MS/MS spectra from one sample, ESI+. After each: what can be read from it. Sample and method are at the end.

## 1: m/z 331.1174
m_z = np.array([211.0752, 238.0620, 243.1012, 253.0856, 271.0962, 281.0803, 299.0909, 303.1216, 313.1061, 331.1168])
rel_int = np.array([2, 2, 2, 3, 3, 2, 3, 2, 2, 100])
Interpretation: C18H19O6+; most likely C18H18O6 as [M+H]+. No structure assigned. tR 2.2 min.
Peak formulas, by exact mass: 211.0752: C14H11O2+ | 238.0620: C15H10O3+• | 243.1012: C15H15O3+ (loss of C3H4O3) | 253.0856: C16H13O3+ (loss of C2H6O3) | 271.0962: C16H15O4+ (loss of C2H4O2) | 281.0803: C17H13O4+ (loss of CH6O2) | 299.0909: C17H15O5+ (loss of CH4O) | 303.1216: C17H19O5+ (loss of CO) | 313.1061: C18H17O5+ (loss of H2O) | 331.1168: C18H19O6+ (precursor)
Ranked candidates for C18H18O6 [M+H]+: 8% COc1cc(C(C=O)=Cc2cc(OC)c(O)c(OC)c2)ccc1O (in silico) | 3% COc1cc(C#Cc2cc(OC)c(O)c(OC)c2)cc(OC)c1O | 3% COc1cc(CCc2cc(C=O)c(O)c(OC)c2)cc(C=O)c1O | 3% COc1cc(C=C(C=O)c2cc(OC)c(O)c(OC)c2)ccc1O (in silico) | 83% other

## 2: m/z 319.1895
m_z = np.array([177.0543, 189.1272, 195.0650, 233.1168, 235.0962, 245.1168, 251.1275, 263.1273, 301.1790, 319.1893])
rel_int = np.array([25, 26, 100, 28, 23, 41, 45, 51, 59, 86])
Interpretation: Ion formula C19H27O4+; adduct and structure open. tR 2.9 min.
Peak formulas, by exact mass: 177.0543: C10H9O3+ | 189.1272: C13H17O+ | 195.0650: C10H11O4+ | 233.1168: C14H17O3+ (loss of C5H10O) | 235.0962: C13H15O4+ (loss of C6H12) | 245.1168: C15H17O3+ (loss of C4H10O) | 251.1275: C14H19O4+ (loss of C5H8) | 263.1273: C15H19O4+ (loss of C4H8) | 301.1790: C19H25O3+ (loss of H2O) | 319.1893: C19H27O4+ (precursor)

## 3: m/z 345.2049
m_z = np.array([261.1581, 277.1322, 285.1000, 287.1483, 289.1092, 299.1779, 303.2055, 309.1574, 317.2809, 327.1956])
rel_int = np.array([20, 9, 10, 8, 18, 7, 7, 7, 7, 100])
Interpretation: Ion formula C21H29O4+; adduct and structure open. tR 3.0 min.
Peak formulas, by exact mass: 327.1956: C21H27O3+ (loss of H2O)
Ranked candidates for C21H28O4 [M+H]+: 46% 21-hydroxypregn-4-ene-3,11,20-trione, CC12CCC(=O)C=C1CCC1C2C(=O)CC2(C)C(C(=O)CO)CCC12 | 8% TaiwaniaquinolD, COc1c(O)c2c(c(O)c1C(C)C)C(C=O)=C1C(C)(C)CCCC12C | 46% other

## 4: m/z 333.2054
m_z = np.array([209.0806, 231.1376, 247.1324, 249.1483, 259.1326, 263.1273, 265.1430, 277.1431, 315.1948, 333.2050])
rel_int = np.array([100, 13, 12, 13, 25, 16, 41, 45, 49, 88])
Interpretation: Ion formula C20H29O4+; adduct and structure open. tR 3.1 min.
Peak formulas, by exact mass: 209.0806: C11H13O4+ | 231.1376: C15H19O2+ | 247.1324: C15H19O3+ (loss of C5H10O) | 249.1483: C15H21O3+ (loss of C5H8O) | 259.1326: C16H19O3+ (loss of C4H10O) | 263.1273: C15H19O4+ (loss of C5H10) | 265.1430: C15H21O4+ (loss of C5H8) | 277.1431: C16H21O4+ (loss of C4H8) | 315.1948: C20H27O3+ (loss of H2O) | 333.2050: C20H29O4+ (precursor)

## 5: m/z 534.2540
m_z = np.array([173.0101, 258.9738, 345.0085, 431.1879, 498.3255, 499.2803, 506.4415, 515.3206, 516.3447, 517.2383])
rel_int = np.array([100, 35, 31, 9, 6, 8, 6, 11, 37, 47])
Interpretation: No confident match or formula. tR 3.1 min.

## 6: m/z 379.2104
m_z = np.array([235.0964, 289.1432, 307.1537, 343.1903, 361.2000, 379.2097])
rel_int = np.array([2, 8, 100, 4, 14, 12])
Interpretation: Ion formula C21H31O6+; adduct and structure open. tR 3.6 min.
Peak formulas, by exact mass: 289.1432: C17H21O4+ (loss of C4H10O2) | 307.1537: C17H23O5+ (loss of C4H8O) | 361.2000: C21H29O5+ (loss of H2O) | 379.2097: C21H31O6+ (precursor)

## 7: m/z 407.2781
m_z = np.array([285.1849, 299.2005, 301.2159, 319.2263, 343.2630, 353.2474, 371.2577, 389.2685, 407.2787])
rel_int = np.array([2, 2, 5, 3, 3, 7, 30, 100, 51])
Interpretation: Ion formula C24H39O5+; adduct and structure open. tR 3.6 min.
Peak formulas, by exact mass: 301.2159: C20H29O2+ | 353.2474: C24H33O2+ (loss of 3 H2O) | 371.2577: C24H35O3+ (loss of 2 H2O) | 389.2685: C24H37O4+ (loss of H2O) | 407.2787: C24H39O5+ (precursor)

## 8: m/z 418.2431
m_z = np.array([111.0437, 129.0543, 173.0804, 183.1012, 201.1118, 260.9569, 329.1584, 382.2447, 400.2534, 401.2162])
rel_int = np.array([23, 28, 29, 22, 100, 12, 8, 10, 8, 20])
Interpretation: Ion formula C20H36NO8+; adduct and structure open. tR 3.6 min.
Peak formulas, by exact mass: 111.0437: C6H7O2+ | 129.0543: C6H9O3+ | 173.0804: C8H13O4+ | 183.1012: C10H15O3+ | 201.1118: C10H17O4+ | 329.1584: C16H25O7+ (loss of C4H11NO) | 401.2162: C20H33O8+ (loss of NH3)

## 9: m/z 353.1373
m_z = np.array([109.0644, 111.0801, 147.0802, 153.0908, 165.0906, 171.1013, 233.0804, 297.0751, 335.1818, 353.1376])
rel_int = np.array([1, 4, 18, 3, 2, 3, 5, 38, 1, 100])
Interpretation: Ion formula C21H21O5+; adduct and structure open. tR 3.9 min.
Peak formulas, by exact mass: 111.0801: C7H11O+ | 147.0802: C10H11O+ | 153.0908: C9H13O2+ | 165.0906: C10H13O2+ | 171.1013: C9H15O3+ | 233.0804: C13H13O4+ | 297.0751: C17H13O5+ (loss of C4H8) | 353.1376: C21H21O5+ (precursor)

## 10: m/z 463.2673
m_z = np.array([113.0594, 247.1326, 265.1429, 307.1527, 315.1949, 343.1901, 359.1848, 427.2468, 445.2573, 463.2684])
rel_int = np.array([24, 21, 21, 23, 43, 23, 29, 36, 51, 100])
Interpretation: Ion formula C26H39O7+; adduct and structure open. tR 4.9 min.
Peak formulas, by exact mass: 113.0594: C6H9O2+ | 247.1326: C15H19O3+ | 265.1429: C15H21O4+ | 307.1527: C17H23O5+ | 315.1949: C20H27O3+ | 343.1901: C21H27O4+ | 359.1848: C21H27O5+ | 427.2468: C26H35O5+ (loss of 2 H2O) | 445.2573: C26H37O6+ (loss of H2O) | 463.2684: C26H39O7+ (precursor)

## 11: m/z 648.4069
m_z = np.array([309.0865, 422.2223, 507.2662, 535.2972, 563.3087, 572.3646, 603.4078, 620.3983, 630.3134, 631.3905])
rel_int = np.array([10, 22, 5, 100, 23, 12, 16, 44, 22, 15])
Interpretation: No annotation. tR 5.0 min.

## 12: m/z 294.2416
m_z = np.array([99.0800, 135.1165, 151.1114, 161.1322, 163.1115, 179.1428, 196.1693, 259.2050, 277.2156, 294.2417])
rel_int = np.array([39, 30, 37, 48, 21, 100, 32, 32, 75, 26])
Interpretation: Ion formula C18H32NO2+; adduct and structure open. tR 5.3 min.
Peak formulas, by exact mass: 99.0800: C6H11O+ | 135.1165: C10H15+ | 151.1114: C10H15O+ | 161.1322: C12H17+ | 163.1115: C11H15O+ | 179.1428: C12H19O+ | 196.1693: C12H22NO+ (loss of C6H10O) | 259.2050: C18H27O+ (loss of H2O + NH3) | 277.2156: C18H29O2+ (loss of NH3) | 294.2417: C18H32NO2+ (precursor)

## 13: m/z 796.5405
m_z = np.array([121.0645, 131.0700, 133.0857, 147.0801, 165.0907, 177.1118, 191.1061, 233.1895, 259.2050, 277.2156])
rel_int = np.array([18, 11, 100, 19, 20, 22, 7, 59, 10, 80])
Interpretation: C40H78NO14+; most likely C40H74O14 as [M+NH4]+. No structure assigned. tR 5.7 min.
Peak formulas, by exact mass: 121.0645: C8H9O+ | 131.0700: C6H11O3+ | 133.0857: C6H13O3+ | 147.0801: C10H11O+ | 165.0907: C10H13O2+ | 177.1118: C8H17O4+ | 191.1061: C12H15O2+ | 233.1895: C16H25O+ | 259.2050: C18H27O+ | 277.2156: C18H29O2+
Ranked candidates for C40H74O14 [M+NH4]+: 46% Triton X-100.13, CC(C)(C)CC(C)(C)c1ccc(OCCOCCOCCOCCOCCOCCOCCOCCOCCOCCOCCOCCOCCO)cc1 | 13% CCCCCCCCc1ccc(OCCOCCOCCOCCOCCOCCOCCOCCOCCOCCOCCOCCOCCO)cc1 | 41% other

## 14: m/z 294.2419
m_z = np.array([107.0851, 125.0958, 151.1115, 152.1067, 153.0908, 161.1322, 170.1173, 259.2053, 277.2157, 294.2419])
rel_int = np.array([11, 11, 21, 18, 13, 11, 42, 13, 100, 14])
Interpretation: Tentative composition C18H32NO2+. tR 5.7 min.
Peak formulas, by exact mass: 107.0851: C8H11+ | 125.0958: C8H13O+ | 151.1115: C10H15O+ | 152.1067: C9H14NO+ | 153.0908: C9H13O2+ | 161.1322: C12H17+ | 170.1173: C9H16NO2+ | 259.2053: C18H27O+ (loss of H2O + NH3) | 277.2157: C18H29O2+ (loss of NH3) | 294.2419: C18H32NO2+ (precursor)

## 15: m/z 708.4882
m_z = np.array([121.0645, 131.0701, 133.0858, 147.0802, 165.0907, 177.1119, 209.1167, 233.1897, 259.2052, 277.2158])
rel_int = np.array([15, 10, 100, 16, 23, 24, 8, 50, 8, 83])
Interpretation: C36H70NO12+; most likely C36H66O12 as [M+NH4]+. No structure assigned. tR 5.8 min.
Peak formulas, by exact mass: 121.0645: C8H9O+ | 131.0701: C6H11O3+ | 133.0858: C6H13O3+ | 147.0802: C10H11O+ | 165.0907: C10H13O2+ | 177.1119: C8H17O4+ | 209.1167: C12H17O3+ | 233.1897: C16H25O+ | 259.2052: C18H27O+ | 277.2158: C18H29O2+
Ranked candidates for C36H66O12 [M+NH4]+: 44% Octoxynol-11, CC(C)(C)CC(C)(C)c1ccc(OCCOCCOCCOCCOCCOCCOCCOCCOCCOCCOCCO)cc1 | 20% CCCCCCCCc1ccc(OCCOCCOCCOCCOCCOCCOCCOCCOCCOCCOCCO)cc1 | 36% other

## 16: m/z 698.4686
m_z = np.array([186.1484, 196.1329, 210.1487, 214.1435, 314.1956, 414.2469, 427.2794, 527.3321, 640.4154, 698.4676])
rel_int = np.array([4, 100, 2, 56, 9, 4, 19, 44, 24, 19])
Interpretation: Ion formula C35H64N5O9+; adduct and structure open. Another ion of the same compound would help confirm this. tR 6.0 min.
Peak formulas, by exact mass: 186.1484: C10H20NO2+ | 196.1329: C11H18NO2+ | 214.1435: C11H20NO3+ | 414.2469: C21H36NO7+ | 427.2794: C22H39N2O6+ | 527.3321: C27H47N2O8+ | 640.4154: C33H58N3O9+ (loss of C2H6N2) | 698.4676: C35H64N5O9+ (precursor)

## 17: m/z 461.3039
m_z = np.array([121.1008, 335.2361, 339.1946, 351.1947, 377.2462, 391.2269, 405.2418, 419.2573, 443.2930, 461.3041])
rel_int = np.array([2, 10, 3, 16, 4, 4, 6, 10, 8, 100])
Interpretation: Formula only (level 4): ion C31H41O3+; adduct uncertain. tR 6.1 min.
Peak formulas, by exact mass: 121.1008: C9H13+ | 335.2361: C24H31O+ | 339.1946: C22H27O3+ | 351.1947: C23H27O3+ | 377.2462: C26H33O2+ (loss of C5H8O) | 391.2269: C26H31O3+ (loss of C5H10) | 405.2418: C27H33O3+ (loss of C4H8) | 419.2573: C28H35O3+ (loss of C3H6) | 443.2930: C31H39O2+ (loss of H2O) | 461.3041: C31H41O3+ (precursor)

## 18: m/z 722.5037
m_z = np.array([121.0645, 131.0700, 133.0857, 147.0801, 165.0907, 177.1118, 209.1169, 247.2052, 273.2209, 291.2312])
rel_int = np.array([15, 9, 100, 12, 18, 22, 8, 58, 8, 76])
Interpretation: Ion formula C37H72NO12+; adduct and structure open. Likely class: Phenol ethers. tR 6.4 min.
Peak formulas, by exact mass: 121.0645: C8H9O+ | 131.0700: C6H11O3+ | 133.0857: C6H13O3+ | 147.0801: C10H11O+ | 165.0907: C10H13O2+ | 177.1118: C8H17O4+ | 209.1169: C12H17O3+ | 247.2052: C17H27O+ | 273.2209: C19H29O+ | 291.2312: C19H31O2+

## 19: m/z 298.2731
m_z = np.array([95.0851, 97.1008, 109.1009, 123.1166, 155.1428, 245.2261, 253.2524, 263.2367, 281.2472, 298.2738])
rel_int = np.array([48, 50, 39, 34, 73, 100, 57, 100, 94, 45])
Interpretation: Ion formula C18H36NO2+; adduct and structure open. tR 6.8 min.
Peak formulas, by exact mass: 95.0851: C7H11+ | 97.1008: C7H13+ | 109.1009: C8H13+ | 123.1166: C9H15+ | 155.1428: C10H19O+ | 245.2261: C18H29+ (loss of 2 H2O + NH3) | 253.2524: C17H33O+ (loss of CH3NO) | 263.2367: C18H31O+ (loss of H2O + NH3) | 281.2472: C18H33O2+ (loss of NH3) | 298.2738: C18H36NO2+ (precursor)

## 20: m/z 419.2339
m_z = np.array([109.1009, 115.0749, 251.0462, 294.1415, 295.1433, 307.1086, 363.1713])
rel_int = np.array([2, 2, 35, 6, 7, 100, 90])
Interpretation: C24H36O4P+; most likely C24H35O4P as [M+H]+. No structure assigned. tR 6.8 min.
Peak formulas, by exact mass: 251.0462: C12H12O4P+ | 307.1086: C16H20O4P+ | 363.1713: C20H28O4P+ (loss of C4H8)

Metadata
Source given for the study: soil microbial community
MS platform: LTQ Orbitrap Velos Pro
Treatment: dry soil, no rewetting
Time: 0 min after wet-up
Method: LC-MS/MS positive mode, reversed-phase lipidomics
Material: arid grassland soil
Data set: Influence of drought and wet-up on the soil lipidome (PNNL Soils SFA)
